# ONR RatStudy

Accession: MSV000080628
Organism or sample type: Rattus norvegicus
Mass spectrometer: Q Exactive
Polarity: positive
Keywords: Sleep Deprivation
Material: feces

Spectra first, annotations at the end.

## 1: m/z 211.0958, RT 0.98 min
high [over 50%]:
137.060 [C8H9O2+ loss of C3H6O2]
mid [15 to 50%]:
81.070 [C6H9+]	105.070 [C8H9+]	107.049 [C7H7O+]	109.076	123.080 [C8H11O+ loss of C3H4O3]	133.065 [C9H9O+ loss of C2H6O3]	149.060 [C9H9O2+ loss of C2H6O2]	151.076 [C9H11O2+ loss of C2H4O2]	164.071
low [up to 15%]:
91.054 [C7H7+]	93.070 [C7H9+]	95.086 [C7H11+]	105.034 [C7H5O+]	109.065 [C7H9O+]	126.091	126.102	135.044 [C8H7O2+ loss of C3H8O2]	138.063	151.039 [C8H7O3+ loss of C3H8O]	161.060 [C10H9O2+ loss of CH6O2]	165.091 [C10H13O2+ loss of CH2O2]	169.086 [C9H13O3+ loss of C2H2O]	179.070 [C10H11O3+ loss of CH4O]	181.086 [C10H13O3+ loss of CH2O]	192.102	193.086 [C11H13O3+ loss of H2O]	211.096 [C11H15O4+ (precursor)]
## 2: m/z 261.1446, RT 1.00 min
high [over 50%]:
86.097 [C5H12N+]	132.102 [C6H14NO2+]
mid [15 to 50%]:
84.045 [C4H6NO+]	198.112 [C10H16NO3+ loss of CH5NO2]
low [up to 15%]:
69.070	84.081	87.100	102.055 [C4H8NO2+]	129.066	130.050 [C5H8NO3+]	133.105	143.118	170.117 [C9H16NO2+ loss of C2H5NO3]	189.123	244.118 [C11H18NO5+ loss of NH3]	261.143 [C11H21N2O5+ (precursor)]
## 3: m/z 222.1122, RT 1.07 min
high [over 50%]:
120.081 [C8H10N+]	166.086 [C9H12NO2+ loss of C3H4O]	222.112 [C12H16NO3+ (precursor)]
mid [15 to 50%]:
58.066 [C3H8N+]	86.097 [C5H12N+]	87.044 [C4H7O2+]	91.054 [C7H7+]	101.060 [C5H9O2+]	119.049 [C8H7O+]	123.092	137.107	149.023 [C8H5O3+ loss of C4H11N]	163.039 [C9H7O3+ loss of C3H9N]	177.102	178.123 [C11H16NO+ loss of CO2]
low [up to 15%]:
55.055 [C4H7+]	70.065 [C4H8N+]	84.081 [C5H10N+]	90.977	95.086 [C7H11+]	107.085 [C8H11+]	121.065 [C8H9O+]	121.101	135.044 [C8H7O2+ loss of C4H9NO]	161.059 [C10H9O2+ loss of C2H7NO]	163.075 [C10H11O2+ loss of C2H5NO]	177.055 [C10H9O3+ loss of C2H7N]	203.071
## 4: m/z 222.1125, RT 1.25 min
high [over 50%]:
222.113 [C12H16NO3+ (precursor)]
mid [15 to 50%]:
58.066 [C3H8N+]	101.060 [C5H9O2+]	119.049 [C8H7O+]	122.096 [C8H12N+]	149.023 [C8H5O3+ loss of C4H11N]	163.039 [C9H7O3+ loss of C3H9N]	177.091 [C11H13O2+ loss of CH3NO]	178.122 [C11H16NO+ loss of CO2]
low [up to 15%]:
55.055 [C4H7+]	72.081 [C4H10N+]	84.081 [C5H10N+]	86.096 [C5H12N+]	90.977	91.054 [C7H7+]	119.085 [C9H11+]	121.065 [C8H9O+]	121.101	123.092	135.044 [C8H7O2+ loss of C4H9NO]	147.080 [C10H11O+ loss of C2H5NO2]	161.060 [C10H9O2+ loss of C2H7NO]	163.075 [C10H11O2+ loss of C2H5NO]	176.107 [C11H14NO+ loss of CH2O2]	176.981	177.055 [C10H9O3+ loss of C2H7N]	199.997	205.097
## 5: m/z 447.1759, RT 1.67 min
high [over 50%]:
147.113 [C6H15N2O2+]
mid [15 to 50%]:
84.081 [C5H10N+]	130.086 [C6H12NO2+]	165.018 [C8H5O4+]	183.029 [C8H7O5+]	301.070 [C16H13O6+]
low [up to 15%]:
86.097	129.102	131.090	139.039 [C7H7O3+]	146.165	148.117	179.034 [C9H7O4+]	195.029	200.103	255.065	302.074
## 6: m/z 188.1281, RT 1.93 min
high [over 50%]:
138.091 [C8H12NO+ loss of CH6O2]	170.118 [C9H16NO2+ loss of H2O]
mid [15 to 50%]:
110.096 [C7H12N+ loss of C2H6O3]	156.102 [C8H14NO2+ loss of CH4O]
low [up to 15%]:
69.070 [C5H9+]	82.065	83.086	93.070	95.086 [C7H11+ loss of C2H7NO3]	96.044 [C5H6NO+ loss of C4H12O2]	96.081 [C6H10N+ loss of C3H8O3]	97.065	110.060 [C6H8NO+ loss of C3H10O2]	111.100	139.095	140.107 [C8H14NO+ loss of CH4O2]	157.106	171.121
## 7: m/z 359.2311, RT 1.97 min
high [over 50%]:
72.081 [C4H10N+]
mid [15 to 50%]:
70.065 [C4H8N+]	86.097 [C5H12N+]	116.071 [C5H10NO2+]	174.087 [C6H12N3O3+]	228.134 [C10H18N3O3+]
low [up to 15%]:
75.092 [C3H11N2+]	84.044 [C4H6NO+]	84.081 [C5H10N+]	88.076 [C4H10NO+]	117.102 [C5H13N2O+]	126.091 [C7H12NO+]	129.102 [C6H13N2O+]	132.102 [C6H14NO2+]	137.060 [C8H9O2+]	143.118 [C7H15N2O+]	169.134 [C9H17N2O+]	173.009	183.113 [C9H15N2O2+]	186.124 [C8H16N3O2+]	197.128 [C10H17N2O2+]	201.123 [C9H17N2O3+]	211.108 [C10H15N2O3+]	217.137	229.118 [C10H17N2O4+]	242.151 [C11H20N3O3+]	243.134 [C11H19N2O4+]	247.111
## 8: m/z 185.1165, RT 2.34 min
high [over 50%]:
69.070 [C5H9+]
mid [15 to 50%]:
97.065 [C6H9O+ loss of C4H8O2]	97.101 [C7H13+ loss of C3H4O3]	125.096 [C8H13O+ loss of C2H4O2]	139.112 [C9H15O+ loss of CH2O2]	185.116 [C10H17O3+ (precursor)]
low [up to 15%]:
55.018 [C3H3O+]	55.055 [C4H7+]	67.055 [C5H7+]	70.074	71.049 [C4H7O+]	79.054 [C6H7+]	81.070 [C6H9+]	83.049 [C5H7O+]	84.960	87.008	93.070 [C7H9+ loss of C3H8O3]	95.086 [C7H11+ loss of C3H6O3]	98.104	107.086	115.039 [C5H7O3+ loss of C5H10]	115.075 [C6H11O2+ loss of C4H6O]	121.101	126.091	133.050	140.115	149.096 [C10H13O+ loss of 2 H2O]	167.107 [C10H15O2+ loss of H2O]
## 9: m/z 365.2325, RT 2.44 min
high [over 50%]:
311.200 [C21H27O2+ loss of 3 H2O]	329.211 [C21H29O3+ loss of 2 H2O]	347.222 [C21H31O4+ loss of H2O]	365.233 [C21H33O5+ (precursor)]
mid [15 to 50%]:
81.070 [C6H9+]	95.085 [C7H11+]	107.085 [C8H11+]	131.085 [C10H11+]	133.101	145.101 [C11H13+]	157.101 [C12H13+]	159.117 [C12H15+]	207.113	239.179 [C18H23+]	249.164 [C19H21+]	251.179 [C19H23+]	257.190 [C18H25O+]	265.195 [C20H25+]	267.174 [C19H23O+ loss of C2H10O4]	283.205 [C20H27O+ loss of CH6O4]	293.189 [C21H25O+ loss of H8O4]	312.203	313.179 [C20H25O3+ loss of CH8O2]
low [up to 15%]:
93.070 [C7H9+]	147.117 [C11H15+]	183.117 [C14H15+]	289.216 [C19H29O2+ loss of C2H4O3]	330.214
## 10: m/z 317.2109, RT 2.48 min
high [over 50%]:
253.195 [C19H25+ loss of CH2O2 + H2O]	299.200 [C20H27O2+ loss of H2O]
mid [15 to 50%]:
133.065 [C9H9O+]	144.081	147.117 [C11H15+]	159.092	197.132 [C15H17+]	253.086	254.199	271.205 [C19H27O+ loss of CH2O2]	299.113	300.203	301.154	317.211 [C20H29O3+ (precursor)]
low [up to 15%]:
95.086 [C7H11+]	105.070 [C8H9+]	107.085 [C8H11+]	119.086 [C9H11+]	121.101	132.081	133.101	145.101 [C11H13+]	157.101 [C12H13+]	171.117 [C13H15+]	211.148 [C16H19+]	213.164 [C16H21+]	218.093 [C13H14O3+•]	274.155 [C17H22O3+•]
## 11: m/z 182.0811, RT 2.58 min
high [over 50%]:
136.076 [C8H10NO+ loss of CH2O2]	164.071 [C9H10NO2+ loss of H2O]
mid [15 to 50%]:
113.964
low [up to 15%]:
131.974	137.079	141.959	159.969	165.074
## 12: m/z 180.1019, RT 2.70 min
high [over 50%]:
180.102 [C10H14NO2+ (precursor)]
low [up to 15%]:
55.018 [C3H3O+]	56.965	79.054 [C6H7+]	91.054 [C7H7+ loss of C3H7NO2]	93.070 [C7H9+ loss of C3H5NO2]	105.070 [C8H9+ loss of C2H5NO2]	107.085 [C8H11+ loss of C2H3NO2]	110.096 [C7H12N+ loss of C3H2O2]	111.968	117.070 [C9H9+ loss of CH5NO2]	119.049 [C8H7O+ loss of C2H7NO]	119.085 [C9H11+ loss of CH3NO2]	120.081 [C8H10N+ loss of C2H4O2]	121.065 [C8H9O+ loss of C2H5NO]	121.088	121.101	133.065 [C9H9O+ loss of CH5NO]	133.101	135.080 [C9H11O+ loss of CH3NO]	135.117	136.112 [C9H14N+ loss of CO2]	138.091 [C8H12NO+ loss of C2H2O]	147.044	161.060	162.091 [C10H12NO+ loss of H2O]	163.076 [C10H11O2+ loss of NH3]	163.112
## 13: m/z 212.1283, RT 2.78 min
high [over 50%]:
83.086 [C6H11+]	126.091 [C7H12NO+ loss of C4H6O2]	212.128 [C11H18NO3+ (precursor)]
mid [15 to 50%]:
55.055 [C4H7+]	98.984	166.122 [C10H16NO+ loss of CH2O2]	194.117 [C11H16NO2+ loss of H2O]
low [up to 15%]:
69.070 [C5H9+]	81.070 [C6H9+]	91.054 [C7H7+]	93.070 [C7H9+]	95.086 [C7H11+]	97.065 [C6H9O+]	97.101 [C7H13+]	98.060 [C5H8NO+]	107.085 [C8H11+]	119.049 [C8H7O+ loss of C3H11NO2]	121.101	124.112 [C8H14N+ loss of C3H4O3]	127.095	133.101	135.117 [C10H15+ loss of CH3NO3]	138.128 [C9H16N+ loss of C2H2O3]	149.132	152.107 [C9H14NO+ loss of C2H4O2]	157.102	167.070 [C9H11O3+ loss of C2H7N]	195.120
## 14: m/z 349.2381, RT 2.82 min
high [over 50%]:
349.238 [C21H33O4+ (precursor)]
mid [15 to 50%]:
289.179 [C18H25O3+ loss of C3H8O]	313.214 [C21H29O2+ loss of 2 H2O]
low [up to 15%]:
81.070 [C6H9+]	93.070 [C7H9+]	95.086 [C7H11+]	105.070 [C8H9+]	107.086 [C8H11+]	109.101 [C8H13+]	119.085 [C9H11+]	121.101	131.085 [C10H11+]	133.101	135.117 [C10H15+]	145.101 [C11H13+]	147.117 [C11H15+]	157.101 [C12H13+]	159.117 [C12H15+]	171.117 [C13H15+]	225.164	241.195 [C18H25+]	243.174 [C17H23O+]	283.205 [C20H27O+ loss of CH6O3]	295.202	301.215 [C20H29O2+ loss of CH4O2]	314.218	331.190	331.226 [C21H31O3+ loss of H2O]
## 15: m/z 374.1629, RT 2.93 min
high [over 50%]:
259.133 [C16H19O3+]	339.126 [C17H23O5S+ loss of H2O + NH3]
mid [15 to 50%]:
232.094	241.122 [C16H17O2+]	321.115 [C17H21O4S+ loss of 2 H2O + NH3]	340.130
low [up to 15%]:
81.070 [C6H9+]	95.085 [C7H11+]	107.086 [C8H11+]	109.101	121.101	133.101	137.060 [C8H9O2+]	145.065 [C10H9O+]	145.101	159.117	199.112	213.059 [C10H13O3S+]	213.128 [C15H17O+]	227.107	242.126	260.136	277.143 [C16H21O4+ loss of CH7NO2S]	293.119 [C16H21O3S+ loss of CH7NO3]	322.118	357.136 [C17H25O6S+ loss of NH3]	357.177	374.162 [C17H28NO6S+ (precursor)]
## 16: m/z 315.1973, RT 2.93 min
high [over 50%]:
147.080 [C10H11O+]	269.189 [C19H25O+ loss of CH2O2]	315.195 [C20H27O3+ (precursor)]
mid [15 to 50%]:
81.069 [C6H9+]	93.070 [C7H9+]	95.086 [C7H11+]	107.085 [C8H11+]	109.101 [C8H13+]	113.060 [C6H9O2+]	119.085 [C9H11+]	121.101	137.060 [C8H9O2+]	145.101 [C11H13+]	147.117 [C11H15+]	149.096 [C10H13O+]	171.080 [C12H11O+]	175.112 [C12H15O+]	197.132 [C15H17+]	227.143 [C16H19O+ loss of C4H8O2]	243.138 [C16H19O2+ loss of C4H8O]	251.181 [C19H23+ loss of CH2O2 + H2O]	261.148 [C16H21O3+ loss of C4H6]	270.193	279.157	297.184 [C20H25O2+ loss of H2O]
low [up to 15%]:
131.085 [C10H11+]	183.117 [C14H15+]	209.133 [C16H17+]
## 17: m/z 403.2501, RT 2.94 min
high [over 50%]:
367.227 [C24H31O3+ loss of 2 H2O]	385.238 [C24H33O4+ loss of H2O]	403.250 [C24H35O5+ (precursor)]
mid [15 to 50%]:
81.070 [C6H9+]	93.070 [C7H9+]	95.085 [C7H11+]	105.070 [C8H9+]	107.086 [C8H11+]	109.101 [C8H13+]	119.085 [C9H11+]	121.101	123.080 [C8H11O+]	127.087	131.085 [C10H11+]	133.101	135.081 [C9H11O+]	145.101 [C11H13+]	157.101 [C12H13+]	159.117 [C12H15+]	183.117 [C14H15+]	185.132 [C14H17+]	197.133 [C15H17+]	211.148 [C16H19+]	238.181	339.232 [C23H31O2+ loss of CH2O2 + H2O]	349.217 [C24H29O2+ loss of 3 H2O]	368.230	386.241
## 18: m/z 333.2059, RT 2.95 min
high [over 50%]:
269.190 [C19H25O+ loss of CH2O2 + H2O]	287.200 [C19H27O2+ loss of CH2O2]	315.195 [C20H27O3+ loss of H2O]	333.206 [C20H29O4+ (precursor)]
mid [15 to 50%]:
81.070 [C6H9+]	93.070 [C7H9+]	95.086 [C7H11+]	105.070 [C8H9+]	107.086 [C8H11+]	109.101 [C8H13+]	119.086 [C9H11+]	121.101	131.086 [C10H11+]	133.101	135.117 [C10H15+]	145.101 [C11H13+]	147.080 [C10H11O+]	147.117 [C11H15+]	149.096 [C10H13O+]	159.117 [C12H15+]	163.112 [C11H15O+]	171.117 [C13H15+]	227.143 [C16H19O+]	241.195 [C18H25+ loss of C2H4O4]	251.180 [C19H23+ loss of CH6O4]	255.210 [C19H27+ loss of CH2O4]	270.193	297.221
## 19: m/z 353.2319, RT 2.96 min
high [over 50%]:
95.086 [C7H11+]	147.117 [C11H15+]	253.195 [C19H25+]	271.205 [C19H27O+ loss of CH6O4]	289.215 [C19H29O2+ loss of CH2O2 + H2O]	299.200 [C20H27O2+ loss of 3 H2O]
mid [15 to 50%]:
81.070 [C6H9+]	93.070 [C7H9+]	105.070 [C8H9+]	107.086 [C8H11+]	109.101 [C8H13+]	119.086 [C9H11+]	121.101	131.085 [C10H11+]	133.101	135.117 [C10H15+]	139.112 [C9H15O+]	145.101 [C11H13+]	149.132 [C11H17+]	159.117 [C12H15+]	193.122 [C12H17O2+]	197.132	213.164	272.209	287.200 [C19H27O2+ loss of CH6O3]	290.219	317.210 [C20H29O3+ loss of 2 H2O]	335.222 [C20H31O4+ loss of H2O]
## 20: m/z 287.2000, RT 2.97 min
high [over 50%]:
241.195 [C18H25+ loss of CH2O2]	287.200 [C19H27O2+ (precursor)]
mid [15 to 50%]:
81.070 [C6H9+]	93.070 [C7H9+]	95.086 [C7H11+]	105.070 [C8H9+]	107.049 [C7H7O+]	107.086 [C8H11+]	109.101 [C8H13+]	119.086 [C9H11+]	121.065 [C8H9O+]	121.101	131.086 [C10H11+]	133.101	145.101 [C11H13+]	147.117 [C11H15+]	157.101 [C12H13+]	159.081 [C11H11O+]	159.117 [C12H15+]	169.101 [C13H13+]	171.081 [C12H11O+]	171.117 [C13H15+]	185.133 [C14H17+]	217.123 [C14H17O2+ loss of C5H10]	241.159 [C17H21O+ loss of C2H6O]	242.198	251.182	269.190 [C19H25O+ loss of H2O]
## 21: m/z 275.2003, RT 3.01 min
high [over 50%]:
95.086 [C7H11+]	121.101
mid [15 to 50%]:
81.070 [C6H9+]	107.086 [C8H11+]	109.101 [C8H13+]	229.195 [C17H25+ loss of CH2O2]	275.200 [C18H27O2+ (precursor)]
low [up to 15%]:
67.055 [C5H7+]	79.054 [C6H7+]	93.070 [C7H9+]	96.089	105.070 [C8H9+]	107.049 [C7H7O+]	119.086 [C9H11+]	122.104	133.101	135.117 [C10H15+]	139.112 [C9H15O+]	147.117 [C11H15+]	159.117 [C12H15+]	167.107 [C10H15O2+]	171.117 [C13H15+]	173.133 [C13H17+]	177.127 [C12H17O+ loss of C6H10O]	195.138 [C12H19O2+ loss of C6H8]	229.160	230.198	257.190 [C18H25O+ loss of H2O]
## 22: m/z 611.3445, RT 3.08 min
high [over 50%]:
344.173 [C19H24N2O4+•]	468.249 [C26H34N3O5+]
mid [15 to 50%]:
301.154 [C17H21N2O3+]	343.165 [C19H23N2O4+]	345.177	469.253	593.333 [C33H45N4O6+ loss of H2O]	594.336
low [up to 15%]:
55.055 [C4H7+]	83.086 [C6H11+]	126.091 [C7H12NO+]	152.070	166.086	168.102	180.102 [C10H14NO2+]	194.081 [C10H12NO3+]	245.128 [C14H17N2O2+]	271.144	273.159	285.159 [C17H21N2O2+]	289.154 [C16H21N2O3+]	302.158	303.170	329.149 [C18H21N2O4+]	331.165	408.229	486.259	611.344 [C33H47N4O7+ (precursor)]

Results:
1 (211.0958): Ion formula C11H15O4+; adduct and structure open. Confidence 1.00.
2 (261.1446): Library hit: gamma-Glutamylleucine; C11H20N2O5; [M+H]+; CC(C)CC(NC(=O)CCC(N)C(=O)O)C(=O)O. A positional isomer or stereoisomer could give the same spectrum. Belongs to Organic acids and derivatives > Carboxylic acids and derivatives.
3 (222.1122): Ion formula C12H16NO3+; adduct and structure open. Confidence 1.00.
4 (222.1125): C12H16NO3+; most likely C12H15NO3 as [M+H]+. No structure assigned.
5 (447.1759): C22H27N2O8+; most likely C22H26N2O8 as [M+H]+. No structure assigned.
6 (188.1281): C9H18NO3+; most likely C9H17NO3 as [M+H]+. No structure assigned. Confidence 0.99.
7 (359.2311): C16H31N4O5+; most likely C16H30N4O5 as [M+H]+. No structure assigned. Confidence 0.91.
8 (185.1165): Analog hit: Allyl hexanoate | C=CCOC(=O)CCCCC | [M+H]+ | delta +27.9949 | +CO. Formula C10H16O3, [M+H]+. The scaffold is a hypothesis.
9 (365.2325): Ion formula C21H33O5+; adduct and structure open. Confidence 1.00.
10 (317.2109): Ion formula C20H29O3+; adduct and structure open.
11 (182.0811): C9H12NO3+; most likely C9H11NO3 as [M+H]+. No structure assigned. Confidence 0.90.
12 (180.1019): Ion formula C10H14NO2+; adduct and structure open.
13 (212.1283): Ion formula C11H18NO3+; adduct and structure open. Confidence 1.00.
14 (349.2381): Ion formula C21H33O4+; adduct and structure open.
Structure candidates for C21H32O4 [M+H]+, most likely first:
- Alfadolone, CC12CC(=O)C3C(CCC4CC(O)CCC43C)C1CCC2C(=O)CO 49%
- CC(=O)C1(O)CCC2C3CCC4CC(O)CCC4(C)C3C(=O)CC21C 10%
- CC(=O)C1CCC2C3CCC4CC(O)C(O)CC4(C)C3C(=O)CC12C 8%
- CC(=O)C1(O)CCC2C3CC(=O)C4CC(O)CCC4(C)C3CCC21C 5%
- CC1(O)OC2OC3CC24C(CCC14)C1CCC2CC(O)CCC2(C)C31 4%
- not listed 24%
15 (374.1629): C17H28NO6S+; most likely C17H24O6S as [M+NH4]+. No structure assigned. Confidence 0.94.
16 (315.1973): Ion formula C20H27O3+; adduct and structure open. Confidence 1.00.
17 (403.2501): Ion formula probably C24H35O5+. Class: Steroids and steroid derivatives.
18 (333.2059): Ion formula C20H29O4+; adduct and structure open. Class: Prenol lipids. Confidence 1.00.
19 (353.2319): Ion formula C20H33O5+; adduct and structure open.
20 (287.2000): Ion formula C19H27O2+; adduct and structure open.
21 (275.2003): Ion formula C18H27O2+; adduct and structure open. Confidence 1.00.
22 (611.3445): C33H47N4O7+; most likely C33H46N4O7 as [M+H]+. No structure assigned. Class: Tetrapyrroles and derivatives.
